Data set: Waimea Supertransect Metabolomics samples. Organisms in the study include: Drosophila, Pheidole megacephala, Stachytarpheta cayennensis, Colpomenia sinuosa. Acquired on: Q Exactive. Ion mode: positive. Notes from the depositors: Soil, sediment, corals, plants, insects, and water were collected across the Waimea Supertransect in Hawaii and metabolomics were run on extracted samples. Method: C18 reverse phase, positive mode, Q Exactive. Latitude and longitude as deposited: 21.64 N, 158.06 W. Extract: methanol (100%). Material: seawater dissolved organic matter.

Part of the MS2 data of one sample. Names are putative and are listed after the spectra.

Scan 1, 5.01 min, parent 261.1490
173.0965:7[C12H13O+ (loss of C4H8O2)] 187.1118:10[C13H15O+ (loss of C3H6O2)] 201.0911:8[C13H13O2+ (loss of C3H8O)] 201.1275:10[C14H17O+ (loss of C2H4O2)] 211.1121:7[C15H15O+ (loss of CH6O2)] 229.0892:8 229.1225:100[C15H17O2+ (loss of CH4O)] 243.1016:6 243.1392:9[C16H19O2+ (loss of H2O)] 261.1487:56[C16H21O3+ precursor]
Scan 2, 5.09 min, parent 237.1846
81.0706:53[C6H9+] 107.0860:64[C8H11+] 127.1120:65[C8H15O+] 133.1013:62[C10H13+] 145.1014:58 151.1120:100[C10H15O+ (loss of C5H10O)] 159.1170:59[C12H15+ (loss of C3H10O2)] 177.1276:85[C12H17O+ (loss of C3H8O)] 205.1225:58 219.1748:57[C15H23O+ (loss of H2O)]
Scan 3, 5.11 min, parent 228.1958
81.0706:40[C6H9+] 83.0862:32[C6H11+] 93.0705:12[C7H9+] 95.0861:100[C7H11+] 97.1017:24[C7H13+] 109.1016:64[C8H13+] 119.0859:19[C9H11+] 133.1014:21[C10H13+ (loss of C3H13NO2)] 175.1484:62[C13H19+ (loss of 2 H2O + NH3)] 193.1589:23[C13H21O+ (loss of H2O + NH3)]
Scan 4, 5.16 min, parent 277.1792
105.0703:35[C8H9+] 107.0860:28[C8H11+] 131.0858:73[C10H11+] 171.1168:43[C13H15+] 173.1328:100[C13H17+] 199.1119:30[C14H15O+ (loss of C3H10O2)] 203.1068:43[C13H15O2+ (loss of C4H10O)] 217.1224:47[C14H17O2+ (loss of C3H8O)] 245.1174:37 277.1807:71[C17H25O3+ precursor]
Scan 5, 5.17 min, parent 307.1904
93.0704:32[C7H9+] 121.1015:34[C9H13+] 133.1014:30[C10H13+] 187.1119:32[C13H15O+] 197.0441:31 219.1379:35[C14H19O2+ (loss of C4H8O2)] 247.0963:33 275.1623:32 289.1805:43[C18H25O3+ (loss of H2O)] 307.1905:100[C18H27O4+ precursor]

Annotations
1 (261.1490): The ion is C16H21O3+.
2 (237.1846): C15H25O2+; most likely C15H24O2 as [M+H]+. No structure assigned. Estimated probability 0.74.
3 (228.1958): The ion is C13H26NO2+. Class: Fatty Acyls. Estimated probability 1.00.
4 (277.1792): The ion is C17H25O3+.
5 (307.1904): The ion is C18H27O4+.
